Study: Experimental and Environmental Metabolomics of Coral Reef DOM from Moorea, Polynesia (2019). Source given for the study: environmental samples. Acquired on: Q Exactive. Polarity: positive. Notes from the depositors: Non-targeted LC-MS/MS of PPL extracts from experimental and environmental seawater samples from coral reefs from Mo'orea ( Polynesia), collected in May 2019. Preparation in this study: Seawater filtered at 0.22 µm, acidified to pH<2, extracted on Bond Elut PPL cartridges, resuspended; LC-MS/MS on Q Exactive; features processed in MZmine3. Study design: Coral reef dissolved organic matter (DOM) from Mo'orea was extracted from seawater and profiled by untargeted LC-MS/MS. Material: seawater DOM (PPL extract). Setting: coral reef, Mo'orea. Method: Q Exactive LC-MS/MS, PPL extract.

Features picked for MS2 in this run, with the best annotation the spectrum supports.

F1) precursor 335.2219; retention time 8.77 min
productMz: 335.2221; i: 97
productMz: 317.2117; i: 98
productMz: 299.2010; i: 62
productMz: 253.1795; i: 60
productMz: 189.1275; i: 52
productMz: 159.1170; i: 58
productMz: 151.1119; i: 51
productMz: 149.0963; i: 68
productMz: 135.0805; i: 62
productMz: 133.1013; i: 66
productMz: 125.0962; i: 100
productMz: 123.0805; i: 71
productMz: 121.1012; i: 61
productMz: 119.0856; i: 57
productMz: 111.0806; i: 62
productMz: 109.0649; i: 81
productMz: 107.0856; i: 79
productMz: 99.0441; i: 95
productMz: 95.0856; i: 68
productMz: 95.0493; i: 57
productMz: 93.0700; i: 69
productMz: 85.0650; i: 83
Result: C20H31O4+; most likely C20H30O4 as [M+H]+. No structure assigned.
Peak assignments: 335.2221: C20H31O4+ (precursor) | 317.2117: C20H29O3+ (H2O lost) | 299.2010: C20H27O2+ (2 H2O lost) | 253.1795: C15H25O3+ (C5H6O lost) | 189.1275: C13H17O+ | 159.1170: C12H15+ | 151.1119: C10H15O+ | 125.0962: C8H13O+ | 119.0856: C9H11+ | 111.0806: C7H11O+ | 109.0649: C7H9O+ | 107.0856: C8H11+ | 99.0441: C5H7O2+ | 95.0856: C7H11+ | 95.0493: C6H7O+ | 93.0700: C7H9+ | 85.0650: C5H9O+

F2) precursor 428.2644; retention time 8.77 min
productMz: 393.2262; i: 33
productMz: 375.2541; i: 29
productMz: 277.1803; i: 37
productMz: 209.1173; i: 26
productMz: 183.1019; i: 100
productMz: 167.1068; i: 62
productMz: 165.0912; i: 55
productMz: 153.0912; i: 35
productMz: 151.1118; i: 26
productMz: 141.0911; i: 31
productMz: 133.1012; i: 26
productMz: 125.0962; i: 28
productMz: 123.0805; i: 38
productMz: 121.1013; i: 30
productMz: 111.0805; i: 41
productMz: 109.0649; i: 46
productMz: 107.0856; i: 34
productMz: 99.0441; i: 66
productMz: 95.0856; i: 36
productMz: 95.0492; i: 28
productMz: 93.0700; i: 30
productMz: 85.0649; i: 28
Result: C22H38NO7+; most likely C22H34O7 as [M+NH4]+. No structure assigned.
Peak assignments: 277.1803: C17H25O3+ | 209.1173: C12H17O3+ | 183.1019: C10H15O3+ | 153.0912: C9H13O2+ | 151.1118: C10H15O+ | 141.0911: C8H13O2+ | 125.0962: C8H13O+ | 111.0805: C7H11O+ | 109.0649: C7H9O+ | 107.0856: C8H11+ | 99.0441: C5H7O2+ | 95.0856: C7H11+ | 95.0492: C6H7O+ | 93.0700: C7H9+ | 85.0649: C5H9O+

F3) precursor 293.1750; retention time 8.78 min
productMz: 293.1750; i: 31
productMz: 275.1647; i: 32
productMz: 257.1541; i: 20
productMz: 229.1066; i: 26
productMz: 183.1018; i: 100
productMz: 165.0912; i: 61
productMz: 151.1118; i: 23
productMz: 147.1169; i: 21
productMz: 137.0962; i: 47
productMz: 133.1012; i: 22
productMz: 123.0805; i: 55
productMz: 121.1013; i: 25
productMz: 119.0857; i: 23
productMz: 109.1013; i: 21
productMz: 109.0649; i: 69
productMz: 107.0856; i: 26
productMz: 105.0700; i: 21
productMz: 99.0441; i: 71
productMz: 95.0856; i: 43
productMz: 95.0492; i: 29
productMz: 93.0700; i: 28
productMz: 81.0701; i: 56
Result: The ion is C17H25O4+.
Peak assignments: 293.1750: C17H25O4+ (precursor) | 275.1647: C17H23O3+ (H2O lost) | 257.1541: C17H21O2+ (2 H2O lost) | 183.1018: C10H15O3+ | 151.1118: C10H15O+ | 147.1169: C11H15+ | 137.0962: C9H13O+ | 119.0857: C9H11+ | 109.1013: C8H13+ | 109.0649: C7H9O+ | 107.0856: C8H11+ | 105.0700: C8H9+ | 99.0441: C5H7O2+ | 95.0856: C7H11+ | 95.0492: C6H7O+ | 93.0700: C7H9+ | 81.0701: C6H9+

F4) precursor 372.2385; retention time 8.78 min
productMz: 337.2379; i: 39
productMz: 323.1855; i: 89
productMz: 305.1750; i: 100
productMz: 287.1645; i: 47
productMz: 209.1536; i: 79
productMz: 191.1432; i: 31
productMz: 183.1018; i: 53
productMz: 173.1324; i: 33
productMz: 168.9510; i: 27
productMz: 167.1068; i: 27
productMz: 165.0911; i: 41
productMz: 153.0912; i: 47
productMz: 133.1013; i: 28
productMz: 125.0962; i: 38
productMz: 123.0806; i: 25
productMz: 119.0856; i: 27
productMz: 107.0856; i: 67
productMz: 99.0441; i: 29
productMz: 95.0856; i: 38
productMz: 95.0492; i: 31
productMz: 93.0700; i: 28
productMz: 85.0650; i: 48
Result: C19H34NO6+; most likely C19H30O6 as [M+NH4]+. No structure assigned.
Peak assignments: 323.1855: C18H27O5+ (CH7NO lost) | 305.1750: C18H25O4+ (CH9NO2 lost) | 287.1645: C18H23O3+ (CH11NO3 lost) | 209.1536: C13H21O2+ | 191.1432: C13H19O+ | 183.1018: C10H15O3+ | 173.1324: C13H17+ | 153.0912: C9H13O2+ | 125.0962: C8H13O+ | 119.0856: C9H11+ | 107.0856: C8H11+ | 99.0441: C5H7O2+ | 95.0856: C7H11+ | 95.0492: C6H7O+ | 93.0700: C7H9+ | 85.0650: C5H9O+

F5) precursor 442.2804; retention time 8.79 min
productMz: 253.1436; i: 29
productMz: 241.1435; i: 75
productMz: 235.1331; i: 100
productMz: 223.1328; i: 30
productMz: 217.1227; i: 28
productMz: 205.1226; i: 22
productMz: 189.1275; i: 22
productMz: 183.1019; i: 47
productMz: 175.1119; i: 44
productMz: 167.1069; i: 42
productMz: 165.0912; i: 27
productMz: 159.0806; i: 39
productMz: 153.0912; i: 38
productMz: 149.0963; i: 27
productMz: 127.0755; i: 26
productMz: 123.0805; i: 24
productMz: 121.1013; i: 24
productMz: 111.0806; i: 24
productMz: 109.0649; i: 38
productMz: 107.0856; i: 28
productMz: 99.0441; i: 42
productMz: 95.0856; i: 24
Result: C23H40NO7+; most likely C23H36O7 as [M+NH4]+. No structure assigned.
Peak assignments: 253.1436: C14H21O4+ | 241.1435: C13H21O4+ | 235.1331: C14H19O3+ | 223.1328: C13H19O3+ | 217.1227: C14H17O2+ | 205.1226: C13H17O2+ | 189.1275: C13H17O+ | 183.1019: C10H15O3+ | 175.1119: C12H15O+ | 159.0806: C11H11O+ | 153.0912: C9H13O2+ | 127.0755: C7H11O2+ | 111.0806: C7H11O+ | 109.0649: C7H9O+ | 107.0856: C8H11+ | 99.0441: C5H7O2+ | 95.0856: C7H11+

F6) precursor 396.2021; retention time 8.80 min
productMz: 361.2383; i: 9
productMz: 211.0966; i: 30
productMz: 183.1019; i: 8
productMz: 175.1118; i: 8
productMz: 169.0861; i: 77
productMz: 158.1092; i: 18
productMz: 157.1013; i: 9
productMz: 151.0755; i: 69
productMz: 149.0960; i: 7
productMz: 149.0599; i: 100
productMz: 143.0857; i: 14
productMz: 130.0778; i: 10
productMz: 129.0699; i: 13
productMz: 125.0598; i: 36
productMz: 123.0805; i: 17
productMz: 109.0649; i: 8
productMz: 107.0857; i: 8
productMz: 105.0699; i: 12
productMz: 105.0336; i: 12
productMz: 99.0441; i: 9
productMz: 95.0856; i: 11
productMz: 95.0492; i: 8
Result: C20H30NO7+; most likely C20H26O7 as [M+NH4]+. No structure assigned.
Peak assignments: 211.0966: C11H15O4+ | 183.1019: C10H15O3+ | 175.1118: C12H15O+ | 169.0861: C9H13O3+ | 158.1092: C12H14+• | 157.1013: C12H13+ | 151.0755: C9H11O2+ | 149.0599: C9H9O2+ | 143.0857: C11H11+ | 129.0699: C10H9+ | 109.0649: C7H9O+ | 107.0857: C8H11+ | 105.0699: C8H9+ | 105.0336: C7H5O+ | 99.0441: C5H7O2+ | 95.0856: C7H11+ | 95.0492: C6H7O+

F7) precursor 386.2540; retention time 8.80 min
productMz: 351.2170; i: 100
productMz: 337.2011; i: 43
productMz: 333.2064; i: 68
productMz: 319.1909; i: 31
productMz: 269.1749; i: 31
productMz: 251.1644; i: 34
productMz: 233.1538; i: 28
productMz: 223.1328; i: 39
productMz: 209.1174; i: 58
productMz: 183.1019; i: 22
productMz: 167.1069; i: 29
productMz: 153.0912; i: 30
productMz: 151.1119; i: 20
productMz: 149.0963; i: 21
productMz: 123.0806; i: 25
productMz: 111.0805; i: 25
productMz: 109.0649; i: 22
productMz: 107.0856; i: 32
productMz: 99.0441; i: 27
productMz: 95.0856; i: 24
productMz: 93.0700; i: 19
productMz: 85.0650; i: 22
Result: C20H36NO6+; most likely C20H32O6 as [M+NH4]+. No structure assigned.
Peak assignments: 351.2170: C20H31O5+ (H2O + NH3 lost) | 337.2011: C19H29O5+ (CH7NO lost) | 333.2064: C20H29O4+ (2 H2O + NH3 lost) | 319.1909: C19H27O4+ (CH9NO2 lost) | 269.1749: C15H25O4+ | 251.1644: C15H23O3+ | 223.1328: C13H19O3+ | 209.1174: C12H17O3+ | 183.1019: C10H15O3+ | 153.0912: C9H13O2+ | 151.1119: C10H15O+ | 111.0805: C7H11O+ | 109.0649: C7H9O+ | 107.0856: C8H11+ | 99.0441: C5H7O2+ | 95.0856: C7H11+ | 93.0700: C7H9+ | 85.0650: C5H9O+

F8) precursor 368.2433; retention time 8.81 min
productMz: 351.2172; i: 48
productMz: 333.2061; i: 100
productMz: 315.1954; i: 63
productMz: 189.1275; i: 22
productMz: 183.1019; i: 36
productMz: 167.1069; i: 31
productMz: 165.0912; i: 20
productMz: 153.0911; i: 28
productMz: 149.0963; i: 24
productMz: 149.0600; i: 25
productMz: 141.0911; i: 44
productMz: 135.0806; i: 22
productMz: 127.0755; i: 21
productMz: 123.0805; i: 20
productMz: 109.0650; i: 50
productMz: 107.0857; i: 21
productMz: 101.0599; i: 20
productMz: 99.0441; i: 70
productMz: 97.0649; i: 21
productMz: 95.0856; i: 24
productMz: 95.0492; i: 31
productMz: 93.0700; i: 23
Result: C20H34NO5+; most likely C20H30O5 as [M+NH4]+. No structure assigned.
Peak assignments: 351.2172: C20H31O5+ (NH3 lost) | 333.2061: C20H29O4+ (H2O + NH3 lost) | 315.1954: C20H27O3+ (2 H2O + NH3 lost) | 189.1275: C13H17O+ | 183.1019: C10H15O3+ | 153.0911: C9H13O2+ | 149.0600: C9H9O2+ | 141.0911: C8H13O2+ | 127.0755: C7H11O2+ | 109.0650: C7H9O+ | 107.0857: C8H11+ | 101.0599: C5H9O2+ | 99.0441: C5H7O2+ | 97.0649: C6H9O+ | 95.0856: C7H11+ | 95.0492: C6H7O+ | 93.0700: C7H9+

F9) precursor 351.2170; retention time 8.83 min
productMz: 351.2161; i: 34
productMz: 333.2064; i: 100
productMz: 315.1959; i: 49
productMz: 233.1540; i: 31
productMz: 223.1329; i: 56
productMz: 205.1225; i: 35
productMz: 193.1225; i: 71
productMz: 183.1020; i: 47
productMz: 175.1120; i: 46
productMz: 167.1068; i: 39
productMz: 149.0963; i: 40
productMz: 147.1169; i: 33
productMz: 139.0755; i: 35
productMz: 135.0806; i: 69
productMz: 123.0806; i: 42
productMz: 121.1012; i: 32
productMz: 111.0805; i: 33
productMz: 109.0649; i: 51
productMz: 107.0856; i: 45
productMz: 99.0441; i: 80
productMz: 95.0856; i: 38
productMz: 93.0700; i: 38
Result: The ion is C20H31O5+.
Peak assignments: 351.2161: C20H31O5+ (precursor) | 333.2064: C20H29O4+ (H2O lost) | 315.1959: C20H27O3+ (2 H2O lost) | 233.1540: C15H21O2+ | 223.1329: C13H19O3+ | 205.1225: C13H17O2+ | 193.1225: C12H17O2+ | 183.1020: C10H15O3+ | 175.1120: C12H15O+ | 147.1169: C11H15+ | 139.0755: C8H11O2+ | 111.0805: C7H11O+ | 109.0649: C7H9O+ | 107.0856: C8H11+ | 99.0441: C5H7O2+ | 95.0856: C7H11+ | 93.0700: C7H9+

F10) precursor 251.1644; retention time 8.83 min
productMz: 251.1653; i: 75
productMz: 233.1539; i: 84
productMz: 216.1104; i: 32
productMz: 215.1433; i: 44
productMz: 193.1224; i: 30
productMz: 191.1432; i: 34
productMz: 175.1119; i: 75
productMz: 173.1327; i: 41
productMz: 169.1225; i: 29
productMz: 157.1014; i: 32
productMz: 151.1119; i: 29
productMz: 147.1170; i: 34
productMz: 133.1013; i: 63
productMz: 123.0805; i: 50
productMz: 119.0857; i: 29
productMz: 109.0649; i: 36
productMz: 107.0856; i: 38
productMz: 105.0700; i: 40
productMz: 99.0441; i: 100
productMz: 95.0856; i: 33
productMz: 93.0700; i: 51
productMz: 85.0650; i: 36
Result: The ion is C15H23O3+.
Peak assignments: 251.1653: C15H23O3+ (precursor) | 233.1539: C15H21O2+ (H2O lost) | 215.1433: C15H19O+ (2 H2O lost) | 193.1224: C12H17O2+ (C3H6O lost) | 191.1432: C13H19O+ (C2H4O2 lost) | 175.1119: C12H15O+ (C3H8O2 lost) | 173.1327: C13H17+ (C2H6O3 lost) | 169.1225: C10H17O2+ (C5H6O lost) | 157.1014: C12H13+ (C3H10O3 lost) | 151.1119: C10H15O+ | 147.1170: C11H15+ | 119.0857: C9H11+ | 109.0649: C7H9O+ | 107.0856: C8H11+ | 105.0700: C8H9+ | 99.0441: C5H7O2+ | 95.0856: C7H11+ | 93.0700: C7H9+ | 85.0650: C5H9O+

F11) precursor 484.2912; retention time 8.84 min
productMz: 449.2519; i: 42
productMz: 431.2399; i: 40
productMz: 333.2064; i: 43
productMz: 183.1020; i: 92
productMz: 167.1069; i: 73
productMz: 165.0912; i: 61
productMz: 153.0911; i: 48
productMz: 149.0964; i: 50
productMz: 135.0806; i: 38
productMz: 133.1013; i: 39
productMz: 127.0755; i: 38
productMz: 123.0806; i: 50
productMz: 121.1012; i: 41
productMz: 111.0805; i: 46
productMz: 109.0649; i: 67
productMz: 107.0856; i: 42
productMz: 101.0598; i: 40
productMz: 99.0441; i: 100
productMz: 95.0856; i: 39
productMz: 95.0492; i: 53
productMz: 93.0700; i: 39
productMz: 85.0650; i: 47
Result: C25H42NO8+; most likely C25H38O8 as [M+NH4]+. No structure assigned.
Peak assignments: 333.2064: C20H29O4+ | 183.1020: C10H15O3+ | 153.0911: C9H13O2+ | 127.0755: C7H11O2+ | 111.0805: C7H11O+ | 109.0649: C7H9O+ | 107.0856: C8H11+ | 101.0598: C5H9O2+ | 99.0441: C5H7O2+ | 95.0856: C7H11+ | 95.0492: C6H7O+ | 93.0700: C7H9+ | 85.0650: C5H9O+

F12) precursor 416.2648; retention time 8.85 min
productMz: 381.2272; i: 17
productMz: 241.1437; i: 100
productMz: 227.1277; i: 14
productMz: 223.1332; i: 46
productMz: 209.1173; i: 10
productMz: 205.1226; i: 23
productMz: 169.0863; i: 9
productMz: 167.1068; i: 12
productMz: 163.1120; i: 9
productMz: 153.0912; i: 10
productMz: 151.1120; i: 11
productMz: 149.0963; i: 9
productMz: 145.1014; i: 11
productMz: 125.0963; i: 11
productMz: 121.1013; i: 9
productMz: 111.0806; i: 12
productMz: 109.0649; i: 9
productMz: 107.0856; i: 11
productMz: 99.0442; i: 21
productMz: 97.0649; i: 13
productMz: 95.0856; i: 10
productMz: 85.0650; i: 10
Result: C21H38NO7+; most likely C21H34O7 as [M+NH4]+. No structure assigned.
Peak assignments: 381.2272: C21H33O6+ (H2O + NH3 lost) | 241.1437: C13H21O4+ | 227.1277: C12H19O4+ | 223.1332: C13H19O3+ | 209.1173: C12H17O3+ | 205.1226: C13H17O2+ | 169.0863: C9H13O3+ | 163.1120: C11H15O+ | 153.0912: C9H13O2+ | 151.1120: C10H15O+ | 145.1014: C11H13+ | 125.0963: C8H13O+ | 111.0806: C7H11O+ | 109.0649: C7H9O+ | 107.0856: C8H11+ | 99.0442: C5H7O2+ | 97.0649: C6H9O+ | 95.0856: C7H11+ | 85.0650: C5H9O+
